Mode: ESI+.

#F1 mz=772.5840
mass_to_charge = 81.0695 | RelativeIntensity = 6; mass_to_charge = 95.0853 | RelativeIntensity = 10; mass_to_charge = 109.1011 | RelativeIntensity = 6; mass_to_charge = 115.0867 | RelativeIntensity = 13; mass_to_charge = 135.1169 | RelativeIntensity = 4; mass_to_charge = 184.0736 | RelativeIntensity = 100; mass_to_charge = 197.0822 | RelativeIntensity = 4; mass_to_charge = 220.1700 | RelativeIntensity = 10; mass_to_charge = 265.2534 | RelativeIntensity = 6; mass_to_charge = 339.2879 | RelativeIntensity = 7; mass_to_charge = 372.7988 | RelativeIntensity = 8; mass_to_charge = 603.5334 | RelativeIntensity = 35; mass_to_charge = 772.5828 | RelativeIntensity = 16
Composition C43H83NO8P+; not identified further. Estimated probability 0.99. RT 21.7 min.
Peaks: m/z 81.0695 C6H9+; m/z 95.0853 C7H11+; m/z 109.1011 C8H13+; m/z 135.1169 C10H15+; m/z 184.0736 C5H15NO4P+; m/z 220.1700 C14H22NO+; m/z 265.2534 C18H33O+; m/z 339.2879 C21H39O3+; m/z 603.5334 C39H71O4+; m/z 772.5828 C43H83NO8P+ precursor

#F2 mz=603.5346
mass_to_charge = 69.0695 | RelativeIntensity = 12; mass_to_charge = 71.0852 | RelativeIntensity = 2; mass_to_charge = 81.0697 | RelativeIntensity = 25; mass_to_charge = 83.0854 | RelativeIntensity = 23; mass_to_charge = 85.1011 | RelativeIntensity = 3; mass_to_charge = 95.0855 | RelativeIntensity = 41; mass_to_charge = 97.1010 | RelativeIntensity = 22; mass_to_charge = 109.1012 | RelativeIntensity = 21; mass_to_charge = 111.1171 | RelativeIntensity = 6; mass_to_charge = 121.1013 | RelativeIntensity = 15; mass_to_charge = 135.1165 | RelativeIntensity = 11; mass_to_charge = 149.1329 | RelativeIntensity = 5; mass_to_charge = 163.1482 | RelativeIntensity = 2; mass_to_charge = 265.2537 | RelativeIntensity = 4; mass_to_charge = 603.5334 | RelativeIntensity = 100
Composition C39H71O4+; not identified further. Estimated probability 1.00. RT 20.8 min.
Peaks: m/z 69.0695 C5H9+; m/z 81.0697 C6H9+; m/z 83.0854 C6H11+; m/z 85.1011 C6H13+; m/z 95.0855 C7H11+; m/z 97.1010 C7H13+; m/z 109.1012 C8H13+; m/z 111.1171 C8H15+; m/z 121.1013 C9H13+; m/z 135.1165 C10H15+; m/z 149.1329 C11H17+; m/z 163.1482 C12H19+; m/z 265.2537 C18H33O+; m/z 603.5334 C39H71O4+ precursor

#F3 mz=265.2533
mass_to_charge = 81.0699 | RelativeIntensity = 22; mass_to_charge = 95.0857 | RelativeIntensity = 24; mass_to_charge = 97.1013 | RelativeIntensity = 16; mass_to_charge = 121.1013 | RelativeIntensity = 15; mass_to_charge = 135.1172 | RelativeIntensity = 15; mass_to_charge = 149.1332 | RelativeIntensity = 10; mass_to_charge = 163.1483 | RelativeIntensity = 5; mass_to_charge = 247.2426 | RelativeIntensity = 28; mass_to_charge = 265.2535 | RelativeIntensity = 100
Composition C18H33O+; not identified further. Estimated probability 1.00. RT 17.1 min.
Peaks: m/z 81.0699 C6H9+; m/z 95.0857 C7H11+; m/z 97.1013 C7H13+; m/z 121.1013 C9H13+; m/z 135.1172 C10H15+; m/z 149.1332 C11H17+; m/z 163.1483 C12H19+; m/z 247.2426 C18H31+ (loss of H2O); m/z 265.2535 C18H33O+ precursor

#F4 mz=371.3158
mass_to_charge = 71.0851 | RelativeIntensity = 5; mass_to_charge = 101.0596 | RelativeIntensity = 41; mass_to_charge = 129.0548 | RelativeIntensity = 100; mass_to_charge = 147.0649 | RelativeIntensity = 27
Composition C22H43O4+; not identified further. Estimated probability 1.00. RT 18.7 min.
Peaks: m/z 71.0851 C5H11+; m/z 101.0596 C5H9O2+; m/z 129.0548 C6H9O3+; m/z 147.0649 C6H11O4+

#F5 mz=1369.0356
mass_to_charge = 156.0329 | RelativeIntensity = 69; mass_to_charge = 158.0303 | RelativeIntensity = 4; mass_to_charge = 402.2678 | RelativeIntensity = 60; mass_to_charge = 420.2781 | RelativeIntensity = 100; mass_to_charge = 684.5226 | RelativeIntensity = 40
No confident match or formula. RT 17.8 min.

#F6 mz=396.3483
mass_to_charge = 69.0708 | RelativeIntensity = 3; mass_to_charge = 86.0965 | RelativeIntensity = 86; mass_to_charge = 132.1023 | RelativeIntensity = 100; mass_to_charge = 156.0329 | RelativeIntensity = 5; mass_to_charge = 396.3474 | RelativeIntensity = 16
C24H46NO3+; most likely C24H45NO3 as [M+H]+. No structure assigned. Estimated probability 1.00. RT 17.1 min.
Peaks: m/z 86.0965 C5H12N+; m/z 132.1023 C6H14NO2+; m/z 396.3474 C24H46NO3+ precursor

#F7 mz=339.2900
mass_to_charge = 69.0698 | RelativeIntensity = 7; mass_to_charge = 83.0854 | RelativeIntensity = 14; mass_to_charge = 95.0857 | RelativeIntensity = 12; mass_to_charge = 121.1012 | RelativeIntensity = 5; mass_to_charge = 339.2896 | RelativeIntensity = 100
Composition C21H39O3+; not identified further. Estimated probability 0.98. RT 17.1 min.
Candidates for C21H38O3 [M+H]+, with the chance of each: 1,3-dioxacyclotricos-13-en-2-one, O=C1OCCCCCCCCCC=CCCCCCCCCCO1 0.22; 11-ethyl-oxacycloicosane-2,10-dione, CCC1CCCCCCCCCOC(=O)CCCCCCCC1=O 0.03; something else 0.75
Peaks: m/z 69.0698 C5H9+; m/z 83.0854 C6H11+; m/z 95.0857 C7H11+; m/z 121.1012 C9H13+; m/z 339.2896 C21H39O3+ precursor

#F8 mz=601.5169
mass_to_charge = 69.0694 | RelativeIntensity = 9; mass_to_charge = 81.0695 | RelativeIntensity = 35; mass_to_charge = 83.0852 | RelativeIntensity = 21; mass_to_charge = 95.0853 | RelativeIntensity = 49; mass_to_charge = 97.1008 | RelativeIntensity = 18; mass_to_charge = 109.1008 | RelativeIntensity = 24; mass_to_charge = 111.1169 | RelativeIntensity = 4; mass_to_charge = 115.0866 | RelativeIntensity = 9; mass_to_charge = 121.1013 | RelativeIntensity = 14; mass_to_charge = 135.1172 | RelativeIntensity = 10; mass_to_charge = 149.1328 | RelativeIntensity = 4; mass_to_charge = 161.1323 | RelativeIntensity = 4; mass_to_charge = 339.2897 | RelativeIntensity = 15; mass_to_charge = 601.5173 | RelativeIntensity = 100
Ion formula probably C39H69O4+. RT 19.8 min.
Peaks: m/z 69.0694 C5H9+; m/z 81.0695 C6H9+; m/z 83.0852 C6H11+; m/z 95.0853 C7H11+; m/z 97.1008 C7H13+; m/z 109.1008 C8H13+; m/z 111.1169 C8H15+; m/z 121.1013 C9H13+; m/z 135.1172 C10H15+; m/z 149.1328 C11H17+; m/z 161.1323 C12H17+; m/z 339.2897 C21H39O3+; m/z 601.5173 C39H69O4+ precursor

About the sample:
Sample origin: Thalassobius
MS platform: impact II
Study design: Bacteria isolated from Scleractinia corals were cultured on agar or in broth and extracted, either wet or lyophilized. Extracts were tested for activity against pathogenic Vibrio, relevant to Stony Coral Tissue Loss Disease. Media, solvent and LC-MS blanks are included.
Sample metadata: strain: Cn-5-15; extract: Lyophilized; medium: agar
Study: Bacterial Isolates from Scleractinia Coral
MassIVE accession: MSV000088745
